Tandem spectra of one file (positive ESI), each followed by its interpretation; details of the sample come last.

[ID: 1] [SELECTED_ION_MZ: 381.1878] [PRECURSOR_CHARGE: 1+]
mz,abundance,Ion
381.1880,1.00,C18H30NaO7+ precursor
321.1668,0.67,C16H26NaO5+ (loss of C2H4O2)
121.1013,0.41,C9H13+
161.1323,0.28,C12H17+
261.1458,0.17,C14H22NaO3+
323.1455,0.16,C15H24NaO6+ (loss of C3H6O)
322.1703,0.15,
93.0703,0.13,C7H9+
79.0548,0.09,C6H7+
105.0702,0.07,C8H9+
133.1012,0.07,
320.2317,0.06,
119.0857,0.06,C9H11+
201.1249,0.05,C12H18NaO+
179.1429,0.05,C12H19O+
302.2213,0.05,
162.1357,0.04,
109.1014,0.04,C8H13+
END
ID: C18H30NaO7+; most likely C18H30O7 as [M+Na]+. No structure assigned. (p = 0.98). Retention time: 4.3 min.

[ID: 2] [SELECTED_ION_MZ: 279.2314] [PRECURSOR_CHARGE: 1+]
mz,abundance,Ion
95.0859,1.00,C7H11+
81.0704,0.95,C6H9+
279.2313,0.78,C18H31O2+ precursor
161.1322,0.53,C12H17+
109.1014,0.49,C8H13+
113.0962,0.33,C7H13O+
85.1016,0.30,C6H13+
135.1167,0.24,C10H15+
123.1168,0.24,C9H15+
107.0857,0.22,C8H11+
93.0703,0.21,C7H9+
133.1011,0.21,
121.1012,0.21,C9H13+
261.2207,0.16,C18H29O+ (loss of H2O)
137.1324,0.16,C10H17+
149.1323,0.15,C11H17+
83.0860,0.15,C6H11+
79.0547,0.15,C6H7+
END
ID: Composition C18H31O2+; not identified further. Likely class: Fatty Acyls. (p = 1.00). Retention time: 4.5 min.

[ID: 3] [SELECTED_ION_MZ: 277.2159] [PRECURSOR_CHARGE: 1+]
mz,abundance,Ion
277.2156,1.00,C18H29O2+ precursor
95.0859,0.45,C7H11+
81.0704,0.41,C6H9+
107.0858,0.40,C8H11+
93.0703,0.40,C7H9+
135.1168,0.38,C10H15+
121.1013,0.35,C9H13+
79.0548,0.27,C6H7+
109.1014,0.26,C8H13+
149.1324,0.22,C11H17+
133.1012,0.15,
119.0856,0.14,C9H11+
105.0702,0.14,C8H9+
159.1167,0.14,C12H15+
147.1166,0.13,C11H15+
91.0546,0.13,C7H7+
163.1115,0.12,C11H15O+
259.2093,0.12,
END
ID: Composition C18H29O2+; not identified further. (p = 1.00). Retention time: 4.2 min.

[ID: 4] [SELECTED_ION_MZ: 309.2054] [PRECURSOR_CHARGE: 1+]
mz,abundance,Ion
273.1844,1.00,C18H25O2+ (loss of 2 H2O)
291.1949,0.87,C18H27O3+ (loss of H2O)
121.1012,0.62,C9H13+
81.0704,0.59,C6H9+
93.0703,0.53,C7H9+
135.1167,0.50,C10H15+
95.0859,0.47,C7H11+
107.0857,0.43,C8H11+
309.2040,0.42,C18H29O4+ precursor
255.1738,0.37,C18H23O+ (loss of 3 H2O)
133.1011,0.35,
145.1010,0.33,C11H13+
147.1167,0.32,C11H15+
105.0701,0.30,C8H9+
175.1115,0.30,C12H15O+
79.0547,0.29,C6H7+
263.2000,0.29,
131.0854,0.29,C10H11+
END
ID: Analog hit: FA 18:2;O3 | [M+H-H2O]+ | delta -2.0157 | -H2. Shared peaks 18, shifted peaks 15. Ion formula C18H29O4+. The formula is firmer than the structure. Retention time: 4.4 min.

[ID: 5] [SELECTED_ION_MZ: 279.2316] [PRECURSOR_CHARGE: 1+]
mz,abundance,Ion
81.0704,1.00,C6H9+
95.0859,0.97,C7H11+
149.0232,0.86,
109.1014,0.51,C8H13+
279.2316,0.51,C18H31O2+ precursor
161.1323,0.34,C12H17+
123.1169,0.31,C9H15+
121.1013,0.17,C9H13+
93.0703,0.17,C7H9+
137.1324,0.16,C10H17+
135.1168,0.15,C10H15+
107.0858,0.15,C8H11+
79.0548,0.11,C6H7+
83.0860,0.11,C6H11+
133.1011,0.11,
261.2207,0.10,C18H29O+ (loss of H2O)
119.0857,0.10,C9H11+
150.0266,0.10,
END
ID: Composition C18H31O2+; not identified further. Likely class: Fatty Acyls. (p = 1.00). Retention time: 4.4 min.

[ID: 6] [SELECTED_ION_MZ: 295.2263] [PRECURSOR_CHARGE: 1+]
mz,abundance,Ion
277.2160,1.00,C18H29O2+ (loss of H2O)
81.0704,0.70,C6H9+
95.0859,0.63,C7H11+
135.1168,0.48,C10H15+
93.0703,0.47,C7H9+
107.0858,0.46,C8H11+
121.1013,0.44,C9H13+
109.1015,0.44,C8H13+
177.1273,0.42,C12H17O+
295.2262,0.37,C18H31O3+ precursor
83.0861,0.35,C6H11+
133.1012,0.33,
151.1116,0.30,C10H15O+
79.0548,0.29,C6H7+
99.0808,0.29,C6H11O+
119.0857,0.28,C9H11+
279.2317,0.27,
97.1016,0.26,C7H13+
END
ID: Composition C18H31O3+; not identified further. (p = 1.00). Retention time: 4.3 min.

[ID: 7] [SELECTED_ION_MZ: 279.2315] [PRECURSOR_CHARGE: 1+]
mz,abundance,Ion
95.0859,1.00,C7H11+
81.0704,0.95,C6H9+
279.2315,0.43,C18H31O2+ precursor
109.1014,0.42,C8H13+
135.1167,0.19,C10H15+
123.1169,0.18,C9H15+
93.0703,0.17,C7H9+
121.1013,0.16,C9H13+
107.0858,0.15,C8H11+
113.0963,0.14,C7H13O+
137.1324,0.14,C10H17+
133.1011,0.13,
85.1016,0.12,C6H13+
149.1324,0.12,C11H17+
159.1167,0.11,
79.0548,0.11,C6H7+
83.0861,0.11,C6H11+
173.1324,0.11,
END
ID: Composition C18H31O2+; not identified further. Likely class: Fatty Acyls. (p = 1.00). Retention time: 4.3 min.

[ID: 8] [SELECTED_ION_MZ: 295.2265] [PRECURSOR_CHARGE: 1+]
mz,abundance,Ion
177.1272,1.00,C12H17O+
277.2156,0.86,C18H29O2+ (loss of H2O)
295.2260,0.73,C18H31O3+ precursor
93.0703,0.60,C7H9+
119.0856,0.52,C9H11+
81.0704,0.47,C6H9+
107.0858,0.46,C8H11+
135.1167,0.46,C10H15+
159.1166,0.45,C12H15+
95.0859,0.40,C7H11+
109.1014,0.37,C8H13+
133.1011,0.33,
99.0807,0.32,C6H11O+
95.0495,0.31,C6H7O+
121.1012,0.29,C9H13+
97.1015,0.26,C7H13+
79.0547,0.25,C6H7+
105.0701,0.25,C8H9+
END
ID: Composition C18H31O3+; not identified further. (p = 1.00). Retention time: 4.2 min.

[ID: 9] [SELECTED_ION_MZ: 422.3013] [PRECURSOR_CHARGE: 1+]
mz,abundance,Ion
422.3007,1.00,C23H40N3O4+ precursor
112.0872,0.29,C5H10N3+
95.0608,0.22,C5H7N2+
113.0711,0.11,C5H9N2O+
405.2747,0.08,C23H37N2O4+ (loss of NH3)
363.1769,0.05,
81.0704,0.04,C6H9+
95.0859,0.03,C7H11+
149.0233,0.03,C8H5O3+
127.0501,0.03,C5H7N2O2+
93.0703,0.03,C7H9+
83.0609,0.03,C4H7N2+
393.2733,0.02,C22H37N2O4+ (loss of CH3N)
81.0341,0.02,C5H5O+
79.0548,0.02,C6H7+
303.1560,0.02,
109.1014,0.02,C8H13+
139.1117,0.02,C9H15O+
END
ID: C23H40N3O4+; most likely C23H39N3O4 as [M+H]+. No structure assigned. (p = 0.70). Retention time: 4.4 min.

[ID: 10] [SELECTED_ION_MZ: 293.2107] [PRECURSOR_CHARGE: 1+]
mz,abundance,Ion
275.2001,1.00,C18H27O2+ (loss of H2O)
149.0959,0.53,C10H13O+
107.0857,0.51,C8H11+
277.2163,0.45,
107.0494,0.38,C7H7O+
109.1014,0.35,C8H13+
81.0704,0.35,C6H9+
276.2007,0.33,
293.2103,0.32,C18H29O3+ precursor
93.0703,0.31,C7H9+
79.0548,0.30,C6H7+
125.0961,0.29,C8H13O+
147.1167,0.28,C11H15+
119.0856,0.27,C9H11+
121.1012,0.27,C9H13+
95.0859,0.27,C7H11+
133.1011,0.27,
105.0701,0.26,C8H9+
END
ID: Composition C18H29O3+; not identified further. Likely class: Fatty Acyls. (p = 1.00). Retention time: 4.5 min.

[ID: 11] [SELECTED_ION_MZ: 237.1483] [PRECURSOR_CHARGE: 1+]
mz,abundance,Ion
177.1272,1.00,C12H17O+ (loss of C2H4O2)
237.1481,0.23,C14H21O3+ precursor
135.1167,0.22,C10H15+
93.0703,0.20,C7H9+
159.1167,0.17,C12H15+ (loss of C2H6O3)
178.1306,0.17,
107.0858,0.16,C8H11+
119.0857,0.15,C9H11+
131.0855,0.12,C10H11+
105.0702,0.11,C8H9+
135.0804,0.10,C9H11O+
121.0649,0.10,C8H9O+
133.1011,0.10,
117.0700,0.08,C9H9+
121.1013,0.08,C9H13+
91.0547,0.08,C7H7+
81.0704,0.08,C6H9+
79.0548,0.08,C6H7+
END
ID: Composition C14H21O3+; not identified further. (p = 1.00). Retention time: 4.2 min.

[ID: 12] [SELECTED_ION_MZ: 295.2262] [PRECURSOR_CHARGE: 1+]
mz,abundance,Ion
99.0807,1.00,C6H11O+
151.1115,0.99,C10H15O+
81.0704,0.71,C6H9+
95.0859,0.61,C7H11+
277.2157,0.60,C18H29O2+ (loss of H2O)
163.1115,0.58,C11H15O+
121.1012,0.53,C9H13+
93.0702,0.49,C7H9+
212.0702,0.44,
109.1013,0.42,C8H13+
107.0857,0.40,C8H11+
135.1167,0.36,C10H15+
79.0547,0.30,C6H7+
145.1009,0.29,C11H13+
119.0856,0.27,C9H11+
161.1322,0.27,C12H17+
83.0860,0.27,C6H11+
133.0647,0.26,C9H9O+
END
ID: Composition C18H31O3+; not identified further. (p = 1.00). Retention time: 4.7 min.

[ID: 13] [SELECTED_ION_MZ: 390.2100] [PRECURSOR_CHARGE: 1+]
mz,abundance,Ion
151.1116,1.00,C10H15O+
149.0232,0.96,C8H5O3+
133.1011,0.84,
211.1326,0.69,C12H19O3+
105.0702,0.39,C8H9+
93.0703,0.34,C7H9+
204.1744,0.32,C14H22N+
135.1167,0.31,C10H15+
95.0859,0.31,C7H11+
193.1221,0.30,C12H17O2+
175.1116,0.27,C12H15O+
91.0546,0.26,C7H7+
83.0496,0.25,C5H7O+
177.1273,0.24,C12H17O+
81.0704,0.22,C6H9+
195.1378,0.22,C12H19O2+
255.1588,0.18,C14H23O4+
107.0858,0.15,C8H11+
END
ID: Composition C18H32NO8+; not identified further. Likely class: Carboxylic acids and derivatives. (p = 0.99). Retention time: 4.4 min.

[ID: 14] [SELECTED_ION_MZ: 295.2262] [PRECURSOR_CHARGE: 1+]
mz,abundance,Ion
133.0648,1.00,C9H9O+
81.0704,0.42,C6H9+
95.0859,0.42,C7H11+
109.1014,0.26,C8H13+
277.2154,0.22,C18H29O2+ (loss of H2O)
279.2315,0.21,
121.1013,0.21,C9H13+
135.1167,0.19,C10H15+
107.0858,0.18,C8H11+
93.0703,0.17,C7H9+
295.2255,0.13,C18H31O3+ precursor
123.1169,0.12,C9H15+
119.0857,0.11,C9H11+
137.0596,0.11,
133.1011,0.10,
83.0861,0.10,C6H11+
79.0548,0.10,C6H7+
105.0702,0.10,C8H9+
END
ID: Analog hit: 8-[3-oxo-2-[(E)-pent-2-enyl]cyclopenten-1-yl]octanoic acid | CCC=CCC1=C(CCCCCCCC(=O)O)CCC1=O | [M+H]+ | delta +2.0157 | +H2. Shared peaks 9, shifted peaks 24. Likely C18H30O3, observed as [M+H]+. The link is tentative. Retention time: 4.4 min.

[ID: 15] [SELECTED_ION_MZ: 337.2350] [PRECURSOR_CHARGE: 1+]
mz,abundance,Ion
319.2254,1.00,C20H31O3+ (loss of H2O)
301.2157,1.00,C20H29O2+ (loss of 2 H2O)
279.1562,1.00,
95.0859,0.68,C7H11+
93.0703,0.64,C7H9+
81.0704,0.58,C6H9+
141.1273,0.53,C9H17O+
119.0857,0.50,C9H11+
105.0701,0.50,C8H9+
107.0859,0.48,C8H11+
91.0546,0.48,C7H7+
131.0856,0.48,C10H11+
109.1014,0.45,C8H13+
121.1012,0.44,C9H13+
133.1012,0.43,
145.1012,0.42,C11H13+
83.0861,0.39,C6H11+
277.1404,0.37,
END
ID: Composition C20H33O4+; not identified further. (p = 1.00). Retention time: 4.4 min.

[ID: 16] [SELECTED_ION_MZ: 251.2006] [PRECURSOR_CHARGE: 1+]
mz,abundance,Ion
251.2006,1.00,C16H27O2+ precursor
95.0859,0.93,C7H11+
113.0963,0.86,C7H13O+
81.0704,0.81,C6H9+
85.1017,0.79,C6H13+
121.1013,0.55,C9H13+
109.1014,0.51,C8H13+
93.0703,0.47,C7H9+
107.0858,0.41,C8H11+
135.1167,0.41,C10H15+
105.0702,0.34,C8H9+
133.1012,0.33,
233.1899,0.33,C16H25O+ (loss of H2O)
99.0808,0.31,C6H11O+
79.0548,0.28,C6H7+
123.1169,0.28,C9H15+
139.1118,0.25,C9H15O+
119.0856,0.24,C9H11+
END
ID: Composition C16H27O2+; not identified further. (p = 1.00). Retention time: 4.3 min.

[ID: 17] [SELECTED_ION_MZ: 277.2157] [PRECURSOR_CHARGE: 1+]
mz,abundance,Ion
277.2159,1.00,C18H29O2+ precursor
81.0704,0.75,C6H9+
95.0859,0.72,C7H11+
93.0703,0.56,C7H9+
121.1013,0.55,C9H13+
135.1168,0.53,C10H15+
107.0858,0.45,C8H11+
109.1014,0.35,C8H13+
133.1011,0.33,
149.1323,0.30,C11H17+
79.0548,0.29,C6H7+
119.0857,0.22,C9H11+
105.0702,0.21,C8H9+
147.1167,0.21,C11H15+
159.1167,0.18,C12H15+
259.2054,0.18,C18H27O+ (loss of H2O)
123.1169,0.17,C9H15+
163.1115,0.17,C11H15O+
END
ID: Composition C18H29O2+; not identified further. (p = 1.00). Retention time: 4.6 min.

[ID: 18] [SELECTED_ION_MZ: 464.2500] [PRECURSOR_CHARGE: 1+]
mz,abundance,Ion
147.1167,1.00,C11H15+
105.0702,0.23,C8H9+
217.1044,0.19,
148.1200,0.15,
119.0857,0.14,C9H11+
165.1272,0.12,C11H17O+
83.0497,0.09,C5H7O+
107.0858,0.08,C8H11+
81.0704,0.06,C6H9+
297.0705,0.05,
387.2006,0.05,C19H31O8+ (loss of C2H7NO2)
207.1377,0.05,C13H19O2+
91.0546,0.04,C7H7+
225.1481,0.04,C13H21O3+
95.0859,0.04,
279.0600,0.03,
93.0703,0.03,
285.1698,0.03,
END
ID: C21H38NO10+; most likely C21H34O10 as [M+NH4]+. No structure assigned. Likely class: Carboxylic acids and derivatives. (p = 0.90). Retention time: 4.7 min.

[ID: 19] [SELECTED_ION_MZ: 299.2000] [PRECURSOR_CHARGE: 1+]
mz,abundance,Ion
95.0859,1.00,C7H11+
299.2028,0.97,C20H27O2+ precursor
81.0704,0.95,C6H9+
109.1014,0.56,C8H13+
282.2423,0.50,
121.1012,0.50,C9H13+
83.0860,0.42,C6H11+
93.0703,0.38,C7H9+
212.1642,0.38,
97.1015,0.37,C7H13+
135.1167,0.36,C10H15+
107.0858,0.33,C8H11+
161.1323,0.26,C12H17+
79.0548,0.24,C6H7+
226.1799,0.23,
133.1011,0.22,
123.1169,0.22,C9H15+
105.0701,0.21,C8H9+
END
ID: Composition C20H27O2+; not identified further. (p = 0.94). Retention time: 4.7 min.

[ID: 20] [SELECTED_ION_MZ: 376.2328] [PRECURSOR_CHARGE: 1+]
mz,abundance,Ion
239.1639,1.00,C14H23O3+
161.1323,0.89,C12H17+
121.1013,0.82,C9H13+
179.1429,0.77,C12H19O+
93.0703,0.30,C7H9+
183.1014,0.28,C10H15O3+
299.1848,0.28,C16H27O5+ (loss of C2H7NO2)
123.0805,0.26,C8H11O+
105.0702,0.26,C8H9+
107.0858,0.24,C8H11+
135.1168,0.22,C10H15+
81.0704,0.20,C6H9+
240.1672,0.20,
133.1012,0.19,
95.0859,0.19,C7H11+
119.0857,0.18,C9H11+
79.0548,0.15,C6H7+
109.1014,0.15,C8H13+
END
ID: C18H34NO7+; most likely C18H30O7 as [M+NH4]+. No structure assigned. (p = 0.99). Retention time: 4.4 min.

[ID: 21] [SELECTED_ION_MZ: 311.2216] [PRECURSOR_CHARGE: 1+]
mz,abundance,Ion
275.2003,1.00,C18H27O2+ (loss of 2 H2O)
293.2103,0.78,C18H29O3+ (loss of H2O)
98.9845,0.75,
95.0859,0.74,C7H11+
81.0704,0.61,C6H9+
109.1014,0.58,C8H13+
133.1012,0.54,
93.0703,0.48,C7H9+
121.1013,0.42,C9H13+
107.0858,0.40,C8H11+
119.0857,0.39,C9H11+
135.1168,0.35,C10H15+
143.0103,0.33,
79.0548,0.31,C6H7+
105.0702,0.31,C8H9+
147.1167,0.31,C11H15+
151.1117,0.31,C10H15O+
91.0547,0.30,C7H7+
END
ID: Composition C18H31O4+; not identified further. Likely class: Fatty Acyls. (p = 1.00). Retention time: 4.7 min.

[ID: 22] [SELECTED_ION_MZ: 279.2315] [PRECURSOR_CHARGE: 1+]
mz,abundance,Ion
95.0859,1.00,C7H11+
81.0704,0.96,C6H9+
279.2316,0.77,C18H31O2+ precursor
109.1014,0.49,C8H13+
121.1013,0.35,C9H13+
135.1168,0.29,C10H15+
93.0703,0.27,C7H9+
107.0858,0.26,C8H11+
123.1169,0.24,C9H15+
261.2211,0.21,C18H29O+ (loss of H2O)
127.1118,0.20,C8H15O+
133.1012,0.17,
79.0548,0.17,C6H7+
137.1324,0.17,C10H17+
83.0861,0.15,C6H11+
149.1324,0.15,C11H17+
161.1323,0.13,C12H17+
149.0960,0.12,C10H13O+
END
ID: Composition C18H31O2+; not identified further. Likely class: Fatty Acyls. (p = 1.00). Retention time: 4.6 min.

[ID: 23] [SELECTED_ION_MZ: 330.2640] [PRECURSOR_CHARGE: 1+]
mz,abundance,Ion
189.1120,1.00,C9H17O4+
125.0962,0.65,C8H13O+
277.2159,0.53,C18H29O2+ (loss of 2 H2O + NH3)
97.1016,0.45,C7H13+
107.0858,0.19,C8H11+
83.0861,0.17,C6H11+
171.1015,0.15,C9H15O3+
81.0704,0.15,C6H9+
105.0702,0.14,C8H9+
295.2263,0.14,C18H31O3+ (loss of H2O + NH3)
278.2191,0.14,
95.0859,0.13,C7H11+
135.1168,0.13,C10H15+
93.0703,0.13,C7H9+
99.0808,0.13,C6H11O+
190.1154,0.12,
247.1213,0.12,
151.1117,0.11,C10H15O+
END
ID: C18H36NO4+; most likely C18H32O4 as [M+NH4]+. No structure assigned. Likely class: Fatty Acyls. (p = 0.97). Retention time: 4.7 min.

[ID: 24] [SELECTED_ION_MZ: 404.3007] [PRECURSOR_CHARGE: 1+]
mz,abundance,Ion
229.1433,1.00,C12H21O4+
109.1014,0.56,C8H13+
173.1173,0.35,C9H17O3+
149.1324,0.34,C11H17+
147.1167,0.31,C11H15+
81.0704,0.28,C6H9+
269.1744,0.27,
93.0703,0.24,C7H9+
107.0858,0.18,C8H11+
95.0859,0.18,C7H11+
230.1466,0.18,
351.2526,0.16,C21H35O4+ (loss of 2 H2O + NH3)
121.1013,0.15,C9H13+
119.0857,0.15,C9H11+
277.2159,0.15,C18H29O2+
155.1065,0.14,C9H15O2+
105.0702,0.11,C8H9+
135.1167,0.10,C10H15+
END
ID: C21H42NO6+; most likely C21H38O6 as [M+NH4]+. No structure assigned. (p = 0.93). Retention time: 4.7 min.

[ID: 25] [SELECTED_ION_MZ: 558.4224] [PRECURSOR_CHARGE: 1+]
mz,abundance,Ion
117.0912,1.00,C6H13O2+
89.0602,0.61,C4H9O2+
175.1328,0.41,C9H19O3+
133.0859,0.34,
87.0445,0.24,C4H7O2+
115.0756,0.19,C6H11O2+
233.1746,0.17,C12H25O4+
177.1123,0.14,C8H17O4+
337.1623,0.12,
81.0704,0.10,C6H9+
118.0946,0.08,
499.1960,0.07,
107.0859,0.07,C8H11+
99.0808,0.07,C6H11O+
447.3461,0.07,
93.0704,0.07,C7H9+
95.0859,0.06,C7H11+
91.0547,0.06,C7H7+
END
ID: C27H60NO10+; most likely C27H56O10 as [M+NH4]+. No structure assigned. Likely class: Organooxygen compounds. (p = 0.95). Retention time: 4.2 min.

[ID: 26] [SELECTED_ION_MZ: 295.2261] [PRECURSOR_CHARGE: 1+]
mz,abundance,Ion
81.0704,1.00,C6H9+
95.0859,0.98,C7H11+
277.2157,0.86,C18H29O2+ (loss of H2O)
93.0702,0.71,C7H9+
279.2313,0.68,
109.1014,0.63,C8H13+
295.2260,0.59,C18H31O3+ precursor
107.0857,0.58,C8H11+
121.1012,0.51,C9H13+
135.1167,0.50,C10H15+
99.0807,0.47,C6H11O+
79.0547,0.43,C6H7+
133.1011,0.42,
83.0860,0.40,C6H11+
97.1015,0.40,C7H13+
147.1166,0.37,C11H15+
125.0961,0.36,C8H13O+
113.0962,0.34,C7H13O+
END
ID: Composition C18H31O3+; not identified further. (p = 1.00). Retention time: 4.8 min.

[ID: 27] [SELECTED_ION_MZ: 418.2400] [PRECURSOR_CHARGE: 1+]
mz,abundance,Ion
161.1323,1.00,C12H17+
221.1534,0.93,C14H21O2+
391.1455,0.91,
119.0856,0.82,C9H11+
120.0889,0.41,
203.1428,0.37,C14H19O+
121.1013,0.33,C9H13+
81.0704,0.33,C6H9+
105.0702,0.28,C8H9+
107.0858,0.27,C8H11+
93.0703,0.26,C7H9+
95.0859,0.24,C7H11+
281.1743,0.24,C16H25O4+
239.1637,0.22,C14H23O3+
373.1349,0.21,
185.1323,0.20,C14H17+
133.1011,0.20,
222.1567,0.18,
END
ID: C20H36NO8+; most likely C20H32O8 as [M+NH4]+. No structure assigned. (p = 0.94). Retention time: 4.8 min.

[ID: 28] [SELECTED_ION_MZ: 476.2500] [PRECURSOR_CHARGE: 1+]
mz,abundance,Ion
159.1168,1.00,C12H15+
219.1378,0.76,C14H19O2+
131.0856,0.27,C10H11+
119.0857,0.27,C9H11+
201.1273,0.24,C14H17O+
105.0702,0.23,C8H9+
117.0701,0.21,C9H9+
98.9846,0.21,
237.1482,0.20,C14H21O3+
173.1324,0.18,C13H17+
177.1270,0.17,C12H17O+
183.1166,0.17,C14H15+
297.1695,0.16,C16H25O5+
93.0703,0.16,C7H9+
160.1202,0.15,
89.0602,0.15,C4H9O2+
121.1013,0.15,C9H13+
81.0704,0.14,C6H9+
END
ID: C22H38NO10+; most likely C22H34O10 as [M+NH4]+. No structure assigned. (p = 0.98). Retention time: 4.6 min.

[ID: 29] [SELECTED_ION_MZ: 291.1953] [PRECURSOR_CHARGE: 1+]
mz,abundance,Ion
273.1844,1.00,C18H25O2+ (loss of H2O)
135.0804,0.85,C9H11O+
81.0704,0.66,C6H9+
275.1999,0.63,
95.0859,0.55,C7H11+
131.0854,0.52,C10H11+
105.0702,0.52,C8H9+
145.1010,0.52,C11H13+
119.0856,0.50,C9H11+
93.0703,0.49,C7H9+
107.0858,0.47,C8H11+
109.0650,0.42,C7H9O+
79.0547,0.42,C6H7+
91.0547,0.39,C7H7+
151.1115,0.38,
95.0495,0.37,C6H7O+
147.0804,0.35,C10H11O+
217.1582,0.33,
END
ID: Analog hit: 8-[3-oxo-2-[(E)-pent-2-enyl]cyclopenten-1-yl]octanoic acid | CCC=CCC1=C(CCCCCCCC(=O)O)CCC1=O | [M+H]+ | delta -2.0157 | -H2. 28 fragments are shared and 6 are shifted. That gives C18H26O3 ([M+H]+). Treat the relationship as a lead only. Retention time: 4.2 min.

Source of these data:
Organism: Homo sapiens
Instrument: Q Exactive
Preparation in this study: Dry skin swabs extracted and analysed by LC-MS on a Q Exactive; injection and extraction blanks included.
Material: skin swab, left hip (dry swab)
Time: 10 days since placement
Clinical group: post rupture
Project: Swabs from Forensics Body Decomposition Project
Keywords: Corpse, Swab, Decomposition
